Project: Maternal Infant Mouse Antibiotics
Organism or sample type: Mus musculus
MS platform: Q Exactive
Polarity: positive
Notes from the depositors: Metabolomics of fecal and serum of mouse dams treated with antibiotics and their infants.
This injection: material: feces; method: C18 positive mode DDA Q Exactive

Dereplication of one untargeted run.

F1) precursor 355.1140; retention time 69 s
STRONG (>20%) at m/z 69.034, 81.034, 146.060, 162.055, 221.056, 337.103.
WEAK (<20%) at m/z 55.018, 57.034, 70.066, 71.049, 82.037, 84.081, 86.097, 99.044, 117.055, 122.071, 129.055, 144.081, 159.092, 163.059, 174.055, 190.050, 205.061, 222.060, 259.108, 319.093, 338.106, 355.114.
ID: Best formula C15H18N2O8 as [M+H]+; not identified further.
Assigned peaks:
- 55.018 C3H3O+
- 57.034 C3H5O+
- 69.034 C4H5O+
- 70.066 C4H8N+
- 71.049 C4H7O+
- 81.034 C5H5O+
- 84.081 C5H10N+
- 99.044 C5H7O2+
- 117.055 C5H9O3+
- 129.055 C6H9O3+
- 146.060 C9H8NO+
- 162.055 C9H8NO2+ (loss of C6H11NO6)
- 174.055 C10H8NO2+ (loss of C5H11NO6)
- 190.050 C10H8NO3+ (loss of C5H11NO5)
- 205.061 C10H9N2O3+ (loss of C5H10O5)
- 221.056 C10H9N2O4+ (loss of C5H10O4)
- 337.103 C15H17N2O7+ (loss of H2O)
- 355.114 C15H19N2O8+ (precursor)

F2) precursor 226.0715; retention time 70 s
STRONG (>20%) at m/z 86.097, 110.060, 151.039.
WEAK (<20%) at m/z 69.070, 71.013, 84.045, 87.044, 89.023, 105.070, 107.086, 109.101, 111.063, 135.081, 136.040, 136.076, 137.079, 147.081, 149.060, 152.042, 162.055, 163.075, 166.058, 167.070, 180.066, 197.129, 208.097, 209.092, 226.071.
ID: C10H12NO5+; most likely C10H11NO5 as [M+H]+. No structure assigned. Confidence 0.94.
Assigned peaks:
- 69.070 C5H9+ (loss of C5H3NO5)
- 71.013 C3H3O2+ (loss of C7H9NO3)
- 84.045 C4H6NO+ (loss of C6H6O4)
- 87.044 C4H7O2+ (loss of C6H5NO3)
- 89.023 C3H5O3+ (loss of C7H7NO2)
- 105.070 C8H9+ (loss of C2H3NO5)
- 110.060 C6H8NO+ (loss of C4H4O4)
- 135.081 C9H11O+ (loss of CHNO4)
- 136.040 C7H6NO2+ (loss of C3H6O3)
- 149.060 C9H9O2+ (loss of CH3NO3)
- 151.039 C8H7O3+ (loss of C2H5NO2)
- 162.055 C9H8NO2+ (loss of CH2O2 + H2O)
- 167.070 C9H11O3+ (loss of CHNO2)
- 180.066 C9H10NO3+ (loss of CH2O2)
- 226.071 C10H12NO5+ (precursor)

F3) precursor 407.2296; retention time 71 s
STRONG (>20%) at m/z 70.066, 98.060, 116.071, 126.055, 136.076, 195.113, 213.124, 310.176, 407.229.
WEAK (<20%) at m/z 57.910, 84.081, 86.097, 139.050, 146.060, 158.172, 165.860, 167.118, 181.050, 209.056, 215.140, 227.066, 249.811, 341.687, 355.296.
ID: C20H31N4O5+; most likely C20H30N4O5 as [M+H]+. No structure assigned. Confidence 0.93.
Structure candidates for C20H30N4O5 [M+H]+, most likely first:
- O=C(O)C1CCCN1C(=O)C1CCCN1C(=O)C1CCCN1C(=O)C1CCCN1 (in silico), p=22%
- O=C(OC(=O)C1CCCN1C(=O)C1CCCN1)C1CCCN1C(=O)C1CCCN1, p=4%
- other, p=74%
Assigned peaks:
- 70.066 C4H8N+
- 84.081 C5H10N+
- 86.097 C5H12N+
- 98.060 C5H8NO+
- 116.071 C5H10NO2+
- 126.055 C6H8NO2+
- 136.076 C8H10NO+
- 139.050 C6H7N2O2+
- 146.060 C9H8NO+
- 167.118 C9H15N2O+
- 181.050 C9H9O4+
- 195.113 C10H15N2O2+
- 209.056 C9H9N2O4+ (loss of C11H22N2O)
- 213.124 C10H17N2O3+ (loss of C10H14N2O2)
- 215.140 C10H19N2O3+ (loss of C10H12N2O2)
- 227.066 C9H11N2O5+ (loss of C11H20N2)
- 310.176 C15H24N3O4+ (loss of C5H7NO)
- 407.229 C20H31N4O5+ (precursor)

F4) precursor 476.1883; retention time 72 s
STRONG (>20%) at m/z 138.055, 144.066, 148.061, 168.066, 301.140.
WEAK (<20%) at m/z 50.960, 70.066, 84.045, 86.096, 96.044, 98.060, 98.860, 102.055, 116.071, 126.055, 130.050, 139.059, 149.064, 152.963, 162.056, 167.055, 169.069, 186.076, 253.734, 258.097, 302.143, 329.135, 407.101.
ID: C19H29N3O11, [M+H]+: (anNAM)-Ae or an isomer (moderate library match). CC(=O)NC1C2OCC(O2)C(O)C1OC(C)C(=O)NC(C)C(=O)NC(CCC(=O)O)C(=O)O. Class: Organic acids and derivatives > Carboxylic acids and derivatives.
Assigned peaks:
- 98.060 C5H8NO+
- 102.055 C4H8NO2+
- 116.071 C5H10NO2+
- 126.055 C6H8NO2+
- 130.050 C5H8NO3+
- 138.055 C7H8NO2+
- 144.066 C6H10NO3+
- 148.061 C5H10NO4+
- 168.066 C8H10NO3+
- 186.076 C8H12NO4+
- 258.097 C11H16NO6+
- 301.140 C13H21N2O6+ (loss of C6H9NO5)
- 329.135 C14H21N2O7+ (loss of C5H9NO4)

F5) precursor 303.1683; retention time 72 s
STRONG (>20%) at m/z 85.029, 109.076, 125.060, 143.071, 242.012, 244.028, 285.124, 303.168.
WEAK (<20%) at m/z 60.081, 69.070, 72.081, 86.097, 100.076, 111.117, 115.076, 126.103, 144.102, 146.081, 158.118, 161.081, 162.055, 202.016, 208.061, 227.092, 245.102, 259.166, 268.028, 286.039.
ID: C15H24N2NaO3+; most likely C15H24N2O3 as [M+Na]+. No structure assigned. Class: Phenols. This ion alone may not settle the call. Confidence 0.91.
Assigned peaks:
- 60.081 C3H10N+
- 69.070 C5H9+
- 72.081 C4H10N+
- 85.029 C4H5O2+
- 86.097 C5H12N+
- 100.076 C5H10NO+
- 109.076 C6H9N2+ (loss of C9H15NaO3)
- 111.117 C8H15+ (loss of C7H9N2NaO3)
- 115.076 C6H11O2+ (loss of C9H13N2NaO)
- 125.060 C7H9O2+ (loss of C8H15N2NaO)
- 143.071 C7H11O3+ (loss of C8H13N2Na)
- 144.102 C7H14NO2+ (loss of C8H10NNaO)
- 146.081 C6H12NO3+ (loss of C9H12NNa)
- 158.118 C8H16NO2+ (loss of C7H8NNaO)
- 162.055 C9H8NO2+ (loss of C6H16NNaO)
- 245.102 C12H16NNaO3+•
- 303.168 C15H24N2NaO3+ (precursor)

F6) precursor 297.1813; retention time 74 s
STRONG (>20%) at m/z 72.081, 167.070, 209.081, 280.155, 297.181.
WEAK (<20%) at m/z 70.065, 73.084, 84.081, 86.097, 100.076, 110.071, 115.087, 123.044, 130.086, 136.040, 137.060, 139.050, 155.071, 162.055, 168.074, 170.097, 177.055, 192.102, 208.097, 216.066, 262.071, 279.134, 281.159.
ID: Ion formula C15H25N2O4+; adduct and structure open. Confidence 1.00.
Assigned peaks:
- 70.065 C4H8N+
- 72.081 C4H10N+
- 84.081 C5H10N+
- 86.097 C5H12N+
- 100.076 C5H10NO+ (loss of C10H15NO3)
- 115.087 C5H11N2O+ (loss of C10H14O3)
- 123.044 C7H7O2+ (loss of C8H18N2O2)
- 130.086 C6H12NO2+ (loss of C9H13NO2)
- 136.040 C7H6NO2+ (loss of C8H19NO2)
- 137.060 C8H9O2+ (loss of C7H16N2O2)
- 139.050 C6H7N2O2+ (loss of C9H18O2)
- 155.071 C8H11O3+ (loss of C7H14N2O)
- 162.055 C9H8NO2+ (loss of C6H17NO2)
- 167.070 C9H11O3+ (loss of C6H14N2O)
- 170.097 C12H12N+ (loss of C3H13NO4)
- 192.102 C11H14NO2+ (loss of C4H11NO2)
- 208.097 C11H14NO3+ (loss of C4H11NO)
- 209.081 C11H13O4+ (loss of C4H12N2)
- 280.155 C15H22NO4+ (loss of NH3)
- 297.181 C15H25N2O4+ (precursor)

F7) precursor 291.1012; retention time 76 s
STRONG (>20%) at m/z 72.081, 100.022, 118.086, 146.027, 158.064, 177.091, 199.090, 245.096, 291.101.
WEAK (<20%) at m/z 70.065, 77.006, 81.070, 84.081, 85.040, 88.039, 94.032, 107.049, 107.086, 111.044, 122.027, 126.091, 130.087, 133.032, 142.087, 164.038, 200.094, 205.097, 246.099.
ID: C11H19N2O5S+; most likely C11H18N2O5S as [M+H]+. No structure assigned. Class: Carboxylic acids and derivatives. Confidence 0.94.
Structure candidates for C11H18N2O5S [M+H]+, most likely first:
- CC(C)C(NC(=O)C1CSCC(C(=O)O)N1)C(=O)O (in silico), p=19%
- other, p=81%
Assigned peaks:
- 70.065 C4H8N+
- 72.081 C4H10N+
- 77.006 C2H5OS+
- 81.070 C6H9+
- 84.081 C5H10N+
- 85.040 C3H5N2O+
- 88.039 C3H6NO2+
- 94.032 C2H8NOS+ (loss of C9H11NO4)
- 100.022 C4H6NS+ (loss of C7H13NO5)
- 107.049 C7H7O+ (loss of C4H12N2O4S)
- 107.086 C8H11+ (loss of C3H8N2O5S)
- 111.044 C6H7O2+ (loss of C5H12N2O3S)
- 118.086 C5H12NO2+ (loss of C6H7NO3S)
- 122.027 C3H8NO2S+ (loss of C8H11NO3)
- 126.091 C7H12NO+ (loss of C4H7NO4S)
- 130.087 C6H12NO2+ (loss of C5H7NO3S)
- 133.032 C5H9O2S+ (loss of C6H10N2O3)
- 142.087 C7H12NO2+ (loss of C4H7NO3S)
- 146.027 C5H8NO2S+ (loss of C6H11NO3)
- 158.064 C7H12NOS+ (loss of C4H7NO4)
- 164.038 C5H10NO3S+ (loss of C6H9NO2)
- 199.090 C9H15N2OS+ (loss of C2H4O4)
- 205.097 C11H13N2O2+ (loss of H6O3S)
- 245.096 C10H17N2O3S+ (loss of CH2O2)
- 291.101 C11H19N2O5S+ (precursor)

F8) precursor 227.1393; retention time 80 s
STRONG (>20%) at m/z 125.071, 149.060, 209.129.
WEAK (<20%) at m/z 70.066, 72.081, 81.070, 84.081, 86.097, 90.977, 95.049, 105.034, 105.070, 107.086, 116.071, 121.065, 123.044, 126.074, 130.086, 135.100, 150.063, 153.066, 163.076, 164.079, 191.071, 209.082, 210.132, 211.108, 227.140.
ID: C11H19N2O3+; most likely C11H18N2O3 as [M+H]+. No structure assigned. Class: Carboxylic acids and derivatives. Confidence 0.94.
Structure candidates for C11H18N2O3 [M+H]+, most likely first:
- Cyclo-(L-Pro-4-OH-Leu), CC(C)(O)CC1NC(=O)C2CCCN2C1=O, p=8%
- cyclo(2-Hydroxy-Pro-Leu), CC(C)CC1NC(=O)C2(O)CCCN2C1=O, p=7%
- other, p=85%
Assigned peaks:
- 70.066 C4H8N+ (loss of C7H11NO3)
- 86.097 C5H12N+ (loss of C6H7NO3)
- 116.071 C5H10NO2+ (loss of C6H9NO)
- 123.044 C7H7O2+ (loss of C4H12N2O)
- 125.071 C6H9N2O+ (loss of C5H10O2)
- 130.086 C6H12NO2+ (loss of C5H7NO)
- 149.060 C9H9O2+ (loss of C2H10N2O)
- 153.066 C7H9N2O2+ (loss of C4H10O)
- 163.076 C10H11O2+ (loss of CH8N2O)
- 209.129 C11H17N2O2+ (loss of H2O)
- 227.140 C11H19N2O3+ (precursor)

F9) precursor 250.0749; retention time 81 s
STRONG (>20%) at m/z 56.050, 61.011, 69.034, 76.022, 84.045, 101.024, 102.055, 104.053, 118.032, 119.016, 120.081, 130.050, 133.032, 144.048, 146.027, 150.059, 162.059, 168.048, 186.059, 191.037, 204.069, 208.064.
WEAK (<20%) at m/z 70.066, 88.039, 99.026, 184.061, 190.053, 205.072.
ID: C9H16NO5S+; most likely C9H15NO5S as [M+H]+. No structure assigned. Class: Carboxylic acids and derivatives. Confidence 0.94.
Structure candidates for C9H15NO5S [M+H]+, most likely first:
- CC(=O)NC(CSCC(C)C(=O)O)C(=O)O, p=35%
- 3-[(2R)-2-acetamido-2-carboxyethyl]sulfanylbutanoic acid, CC(=O)NC(CSC(C)CC(=O)O)C(=O)O, p=26%
- other, p=39%
Assigned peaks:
- 56.050 C3H6N+ (loss of C6H10O5S)
- 61.011 C2H5S+ (loss of C7H11NO5)
- 69.034 C4H5O+ (loss of C5H11NO4S)
- 70.066 C4H8N+ (loss of C5H8O5S)
- 76.022 C2H6NS+ (loss of C7H10O5)
- 84.045 C4H6NO+ (loss of C5H10O4S)
- 88.039 C3H6NO2+ (loss of C6H10O3S)
- 99.026 C5H7S+ (loss of C4H9NO5)
- 101.024 C4H5O3+ (loss of C5H11NO2S)
- 102.055 C4H8NO2+ (loss of C5H8O3S)
- 104.053 C4H10NS+ (loss of C5H6O5)
- 118.032 C4H8NOS+ (loss of C5H8O4)
- 119.016 C4H7O2S+ (loss of C5H9NO3)
- 120.081 C8H10N+ (loss of CH6O5S)
- 130.050 C5H8NO3+ (loss of C4H8O2S)
- 133.032 C5H9O2S+ (loss of C4H7NO3)
- 144.048 C6H10NOS+ (loss of C3H6O4)
- 146.027 C5H8NO2S+ (loss of C4H8O3)
- 150.059 C5H12NO2S+ (loss of C4H4O3)
- 162.059 C6H12NO2S+ (loss of C3H4O3)
- 168.048 C8H10NOS+ (loss of CH6O4)
- 184.061 C8H10NO4+ (loss of CH6OS)
- 186.059 C8H12NO2S+ (loss of CH2O2 + H2O)
- 190.053 C7H12NO3S+ (loss of C2H4O2)
- 191.037 C7H11O4S+ (loss of C2H5NO)
- 204.069 C8H14NO3S+ (loss of CH2O2)
- 208.064 C7H14NO4S+ (loss of C2H2O)

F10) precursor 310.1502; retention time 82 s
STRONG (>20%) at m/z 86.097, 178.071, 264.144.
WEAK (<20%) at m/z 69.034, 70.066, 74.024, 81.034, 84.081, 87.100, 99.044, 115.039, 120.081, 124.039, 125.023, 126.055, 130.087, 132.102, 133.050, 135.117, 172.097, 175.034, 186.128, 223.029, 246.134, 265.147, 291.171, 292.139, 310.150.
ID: C12H24NO8+; most likely C12H23NO8 as [M+H]+. No structure assigned. Class: Carboxylic acids and derivatives. Confidence 0.96.
Structure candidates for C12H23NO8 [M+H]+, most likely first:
- CCC(C)C(NC(=O)C(O)C(O)C(O)C(O)CO)C(=O)O (in silico), p=16%
- CC(C)CC(NC(=O)C(O)C(O)C(O)C(O)CO)C(=O)O, p=12%
- other, p=72%
Assigned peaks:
- 69.034 C4H5O+
- 70.066 C4H8N+
- 81.034 C5H5O+
- 84.081 C5H10N+
- 86.097 C5H12N+
- 99.044 C5H7O2+
- 115.039 C5H7O3+ (loss of C7H17NO5)
- 124.039 C6H6NO2+ (loss of C6H18O6)
- 126.055 C6H8NO2+ (loss of C6H16O6)
- 130.087 C6H12NO2+ (loss of C6H12O6)
- 132.102 C6H14NO2+ (loss of C6H10O6)
- 135.117 C10H15+ (loss of C2H9NO8)
- 178.071 C6H12NO5+ (loss of C6H12O3)
- 246.134 C11H20NO5+ (loss of CH2O2 + H2O)
- 264.144 C11H22NO6+ (loss of CH2O2)
- 292.139 C12H22NO7+ (loss of H2O)
- 310.150 C12H24NO8+ (precursor)

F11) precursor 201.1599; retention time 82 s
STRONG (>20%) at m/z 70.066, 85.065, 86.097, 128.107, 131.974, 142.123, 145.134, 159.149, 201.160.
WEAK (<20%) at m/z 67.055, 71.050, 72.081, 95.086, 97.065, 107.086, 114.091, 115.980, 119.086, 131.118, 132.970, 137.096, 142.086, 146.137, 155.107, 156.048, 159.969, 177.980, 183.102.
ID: C10H21N2O2+; most likely C10H20N2O2 as [M+H]+. No structure assigned. Class: Carboxylic acids and derivatives. Confidence 0.93.
Structure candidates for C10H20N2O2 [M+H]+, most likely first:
- CCC(=O)NCCCCCNC(C)=O (in silico), p=13%
- other, p=87%
Assigned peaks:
- 67.055 C5H7+ (loss of C5H14N2O2)
- 70.066 C4H8N+ (loss of C6H13NO2)
- 71.050 C4H7O+ (loss of C6H14N2O)
- 72.081 C4H10N+ (loss of C6H11NO2)
- 85.065 C5H9O+ (loss of C5H12N2O)
- 86.097 C5H12N+ (loss of C5H9NO2)
- 95.086 C7H11+ (loss of C3H10N2O2)
- 97.065 C6H9O+ (loss of C4H12N2O)
- 107.086 C8H11+ (loss of C2H10N2O2)
- 114.091 C6H12NO+ (loss of C4H9NO)
- 119.086 C9H11+ (loss of CH10N2O2)
- 128.107 C7H14NO+ (loss of C3H7NO)
- 131.118 C6H15N2O+ (loss of C4H6O)
- 137.096 C9H13O+ (loss of CH8N2O)
- 142.086 C7H12NO2+ (loss of C3H9N)
- 142.123 C8H16NO+ (loss of C2H5NO)
- 145.134 C7H17N2O+ (loss of C3H4O)
- 155.107 C9H15O2+ (loss of CH6N2)
- 159.149 C8H19N2O+ (loss of C2H2O)
- 201.160 C10H21N2O2+ (precursor)

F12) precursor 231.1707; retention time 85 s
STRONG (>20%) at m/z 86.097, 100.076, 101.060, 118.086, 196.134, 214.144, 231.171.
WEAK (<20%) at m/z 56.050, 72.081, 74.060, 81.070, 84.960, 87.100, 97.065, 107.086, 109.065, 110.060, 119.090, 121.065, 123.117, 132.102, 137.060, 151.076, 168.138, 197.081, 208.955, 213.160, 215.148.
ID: C11H23N2O3+; most likely C11H22N2O3 as [M+H]+. No structure assigned. Class: Carboxylic acids and derivatives. Confidence 0.97.
Assigned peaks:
- 72.081 C4H10N+ (loss of C7H13NO3)
- 81.070 C6H9+ (loss of C5H14N2O3)
- 86.097 C5H12N+ (loss of C6H11NO3)
- 100.076 C5H10NO+ (loss of C6H13NO2)
- 101.060 C5H9O2+ (loss of C6H14N2O)
- 118.086 C5H12NO2+ (loss of C6H11NO)
- 121.065 C8H9O+ (loss of C3H14N2O2)
- 123.117 C9H15+ (loss of C2H8N2O3)
- 168.138 C10H18NO+ (loss of CH5NO2)
- 196.134 C11H18NO2+ (loss of H2O + NH3)
- 213.160 C11H21N2O2+ (loss of H2O)
- 214.144 C11H20NO3+ (loss of NH3)
- 231.171 C11H23N2O3+ (precursor)

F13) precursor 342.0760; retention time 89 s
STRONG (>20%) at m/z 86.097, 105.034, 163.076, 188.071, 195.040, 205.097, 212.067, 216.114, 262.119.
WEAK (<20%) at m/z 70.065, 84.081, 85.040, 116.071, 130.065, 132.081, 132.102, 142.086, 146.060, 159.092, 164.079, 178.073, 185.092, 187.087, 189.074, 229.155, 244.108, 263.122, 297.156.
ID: Formula C13H15N3O6S ([M+H]+), rings plus double bonds: 8. No structure assigned.
Assigned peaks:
- 70.065 C4H8N+
- 85.040 C3H5N2O+
- 86.097 C5H12N+
- 105.034 C7H5O+
- 130.065 C9H8N+
- 132.081 C9H10N+
- 142.086 C7H12NO2+ (loss of C6H4N2O4S)
- 146.060 C9H8NO+ (loss of C4H8N2O5S)
- 163.076 C10H11O2+ (loss of C3H5N3O4S)
- 185.092 C8H13N2O3+ (loss of C5H3NO3S)
- 187.087 C11H11N2O+ (loss of C2H5NO5S)
- 188.071 C11H10NO2+ (loss of C2H6N2O4S)
- 195.040 C8H7N2O4+ (loss of C5H9NO2S)
- 205.097 C11H13N2O2+ (loss of C2H3NO4S)
- 212.067 C8H10N3O4+ (loss of C5H6O2S)
- 216.114 C12H14N3O+ (loss of CH2O5S)
- 244.108 C13H14N3O2+ (loss of H2O4S)
- 262.119 C13H16N3O3+ (loss of SO3)

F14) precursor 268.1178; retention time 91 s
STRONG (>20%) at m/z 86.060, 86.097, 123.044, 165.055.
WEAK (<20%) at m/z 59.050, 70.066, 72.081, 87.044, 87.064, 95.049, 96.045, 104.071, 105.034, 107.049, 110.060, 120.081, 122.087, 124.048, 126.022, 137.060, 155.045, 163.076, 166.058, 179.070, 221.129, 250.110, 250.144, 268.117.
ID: C13H18NO5+; most likely C13H17NO5 as [M+H]+. No structure assigned. Class: Carboxylic acids and derivatives. Confidence 0.95.
Structure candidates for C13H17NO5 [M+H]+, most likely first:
- O=C(O)CCCNC(=O)CCc1ccc(O)c(O)c1 (in silico), p=22%
- other, p=78%
Assigned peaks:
- 70.066 C4H8N+ (loss of C9H10O5)
- 72.081 C4H10N+ (loss of C9H8O5)
- 86.060 C4H8NO+ (loss of C9H10O4)
- 86.097 C5H12N+ (loss of C8H6O5)
- 87.044 C4H7O2+ (loss of C9H11NO3)
- 104.071 C4H10NO2+ (loss of C9H8O3)
- 105.034 C7H5O+ (loss of C6H13NO4)
- 120.081 C8H10N+ (loss of C5H8O5)
- 123.044 C7H7O2+ (loss of C6H11NO3)
- 137.060 C8H9O2+ (loss of C5H9NO3)
- 163.076 C10H11O2+ (loss of C3H7NO3)
- 165.055 C9H9O3+ (loss of C4H9NO2)
- 268.117 C13H18NO5+ (precursor)

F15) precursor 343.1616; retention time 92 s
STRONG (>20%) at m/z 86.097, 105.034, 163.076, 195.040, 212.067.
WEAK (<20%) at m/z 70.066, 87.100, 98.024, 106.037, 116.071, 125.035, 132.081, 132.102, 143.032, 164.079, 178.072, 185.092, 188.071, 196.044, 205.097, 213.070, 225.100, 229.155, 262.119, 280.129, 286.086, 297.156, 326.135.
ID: C14H23N4O6+; most likely C14H22N4O6 as [M+H]+. No structure assigned. Class: Carboxylic acids and derivatives. Confidence 0.96.
Assigned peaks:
- 70.066 C4H8N+
- 86.097 C5H12N+
- 98.024 C4H4NO2+
- 105.034 C7H5O+
- 116.071 C5H10NO2+
- 125.035 C5H5N2O2+
- 132.102 C6H14NO2+
- 163.076 C10H11O2+ (loss of C4H12N4O4)
- 185.092 C8H13N2O3+ (loss of C6H10N2O3)
- 188.071 C11H10NO2+ (loss of C3H13N3O4)
- 195.040 C8H7N2O4+ (loss of C6H16N2O2)
- 212.067 C8H10N3O4+ (loss of C6H13NO2)
- 229.155 C11H21N2O3+ (loss of C3H2N2O3)
- 262.119 C13H16N3O3+ (loss of CH7NO3)
- 280.129 C13H18N3O4+ (loss of CH5NO2)
- 297.156 C13H21N4O4+ (loss of CH2O2)
- 326.135 C14H20N3O6+ (loss of NH3)

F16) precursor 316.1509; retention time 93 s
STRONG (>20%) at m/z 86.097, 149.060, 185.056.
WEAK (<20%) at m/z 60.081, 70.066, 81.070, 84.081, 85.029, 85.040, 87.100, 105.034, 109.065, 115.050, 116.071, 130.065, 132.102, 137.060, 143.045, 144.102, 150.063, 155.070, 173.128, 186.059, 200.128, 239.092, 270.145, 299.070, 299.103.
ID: Tentative composition C13H22N3O6+. Confidence 0.70.
Assigned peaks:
- 85.029 C4H5O2+
- 86.097 C5H12N+
- 105.034 C7H5O+
- 115.050 C4H7N2O2+
- 116.071 C5H10NO2+
- 132.102 C6H14NO2+ (loss of C7H8N2O4)
- 137.060 C8H9O2+ (loss of C5H13N3O4)
- 143.045 C5H7N2O3+ (loss of C8H15NO3)
- 149.060 C9H9O2+ (loss of C4H13N3O4)
- 155.070 C8H11O3+ (loss of C5H11N3O3)
- 185.056 C7H9N2O4+ (loss of C6H13NO2)

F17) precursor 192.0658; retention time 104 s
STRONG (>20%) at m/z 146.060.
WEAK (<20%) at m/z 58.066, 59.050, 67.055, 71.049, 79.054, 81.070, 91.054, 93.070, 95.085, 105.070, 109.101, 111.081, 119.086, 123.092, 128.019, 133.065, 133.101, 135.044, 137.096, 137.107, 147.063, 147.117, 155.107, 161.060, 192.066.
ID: C10H10NO3+; most likely C10H9NO3 as [M+H]+. No structure assigned. Confidence 0.95.
Structure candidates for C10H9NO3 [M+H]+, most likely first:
- 5-hydroxyindole-3-acetic acid, O=C(O)Cc1c[nH]c2ccc(O)cc12, p=21%
- (2-oxo-2,3-dihydro-1H-indol-3-yl)acetic acid, O=C(O)CC1C(O)=Nc2ccccc21, p=12%
- other, p=67%
Assigned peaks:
- 105.070 C8H9+ (loss of C2HNO3)
- 133.065 C9H9O+ (loss of CHNO2)
- 146.060 C9H8NO+ (loss of CH2O2)
- 192.066 C10H10NO3+ (precursor)

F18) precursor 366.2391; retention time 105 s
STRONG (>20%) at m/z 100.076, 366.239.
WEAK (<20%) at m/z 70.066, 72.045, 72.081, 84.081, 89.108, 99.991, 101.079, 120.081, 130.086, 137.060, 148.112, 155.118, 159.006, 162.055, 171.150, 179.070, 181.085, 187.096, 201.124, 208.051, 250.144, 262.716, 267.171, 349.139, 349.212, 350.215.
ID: C19H32N3O4+; most likely C19H31N3O4 as [M+H]+. No structure assigned. Class: Phenols. Confidence 0.90.
Structure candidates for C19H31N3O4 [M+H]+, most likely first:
- COc1cc(CCC(=O)NCCCCNCCCNC(C)=O)ccc1O (in silico), p=19%
- other, p=81%
Assigned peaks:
- 70.066 C4H8N+
- 72.081 C4H10N+
- 100.076 C5H10NO+
- 137.060 C8H9O2+
- 162.055 C9H8NO2+
- 201.124 C9H17N2O3+ (loss of C10H15NO)
- 250.144 C14H20NO3+ (loss of C5H12N2O)
- 366.239 C19H32N3O4+ (precursor)

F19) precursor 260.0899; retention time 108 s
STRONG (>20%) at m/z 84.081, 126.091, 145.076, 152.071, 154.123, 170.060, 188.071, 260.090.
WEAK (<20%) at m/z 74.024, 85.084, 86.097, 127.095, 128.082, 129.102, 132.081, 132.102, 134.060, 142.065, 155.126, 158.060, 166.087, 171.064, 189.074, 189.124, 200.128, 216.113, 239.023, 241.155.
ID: C12H15NNaO4+; most likely C12H15NO4 as [M+Na]+. No structure assigned. This ion alone may not settle the call. Confidence 0.91.
Assigned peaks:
- 74.024 C2H4NO2+ (loss of C10H11NaO2)
- 84.081 C5H10N+ (loss of C7H5NaO4)
- 86.097 C5H12N+ (loss of C7H3NaO4)
- 126.091 C7H12NO+ (loss of C5H3NaO3)
- 132.081 C9H10N+ (loss of C3H5NaO4)
- 142.065 C10H8N+ (loss of C2H7NaO4)
- 152.071 C8H10NO2+ (loss of C4H5NaO2)
- 158.060 C10H8NO+ (loss of C2H7NaO3)
- 166.087 C9H12NO2+ (loss of C3H3NaO2)
- 170.060 C11H8NO+ (loss of CH7NaO3)
- 188.071 C11H10NO2+ (loss of CH5NaO2)
- 260.090 C12H15NNaO4+ (precursor)

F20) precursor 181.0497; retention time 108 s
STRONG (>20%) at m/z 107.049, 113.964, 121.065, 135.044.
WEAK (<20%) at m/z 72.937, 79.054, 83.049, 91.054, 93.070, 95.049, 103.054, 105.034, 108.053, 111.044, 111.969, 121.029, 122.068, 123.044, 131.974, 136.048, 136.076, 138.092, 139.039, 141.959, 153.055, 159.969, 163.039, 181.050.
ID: Ion formula C9H9O4+; adduct and structure open. Confidence 1.00.
Assigned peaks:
- 79.054 C6H7+ (loss of C3H2O4)
- 105.034 C7H5O+ (loss of C2H4O3)
- 107.049 C7H7O+ (loss of C2H2O3)
- 111.044 C6H7O2+ (loss of C3H2O2)
- 135.044 C8H7O2+ (loss of CH2O2)
- 139.039 C7H7O3+ (loss of C2H2O)
- 153.055 C8H9O3+ (loss of CO)
- 181.050 C9H9O4+ (precursor)

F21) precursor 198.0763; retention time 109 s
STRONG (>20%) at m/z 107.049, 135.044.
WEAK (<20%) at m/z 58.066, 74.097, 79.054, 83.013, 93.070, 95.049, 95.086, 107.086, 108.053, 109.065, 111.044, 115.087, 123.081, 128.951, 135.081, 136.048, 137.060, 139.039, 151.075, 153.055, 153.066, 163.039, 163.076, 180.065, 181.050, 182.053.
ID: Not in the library, but it fragments like Dehydrodioxolide A (NC(=O)c1ccc2c(c1)OC(CO)O2) offset by +2.0157 = +H2. (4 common, 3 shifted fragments) That gives C9H11NO4 ([M+H]+). Treat the relationship as a lead only.
Assigned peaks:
- 79.054 C6H7+ (loss of C3H5NO4)
- 95.049 C6H7O+ (loss of C3H5NO3)
- 107.049 C7H7O+ (loss of C2H5NO3)
- 109.065 C7H9O+ (loss of C2H3NO3)
- 111.044 C6H7O2+ (loss of C3H5NO2)
- 135.044 C8H7O2+ (loss of CH5NO2)
- 137.060 C8H9O2+ (loss of CH3NO2)
- 153.055 C8H9O3+ (loss of CH3NO)
- 163.039 C9H7O3+ (loss of H2O + NH3)
- 180.065 C9H10NO3+ (loss of H2O)
- 181.050 C9H9O4+ (loss of NH3)

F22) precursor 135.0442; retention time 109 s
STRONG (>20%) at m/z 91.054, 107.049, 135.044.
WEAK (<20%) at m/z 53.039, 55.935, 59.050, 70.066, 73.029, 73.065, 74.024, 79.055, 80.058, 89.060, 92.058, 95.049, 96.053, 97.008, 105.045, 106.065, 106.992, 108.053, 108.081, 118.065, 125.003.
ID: Ion formula C8H7O2+; adduct and structure open. Confidence 1.00. Co-elutes with F20, which gives this ion as a fragment: possibly formed in the source.
Assigned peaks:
- 79.055 C6H7+ (loss of C2O2)
- 91.054 C7H7+ (loss of CO2)
- 107.049 C7H7O+ (loss of CO)
- 135.044 C8H7O2+ (precursor)
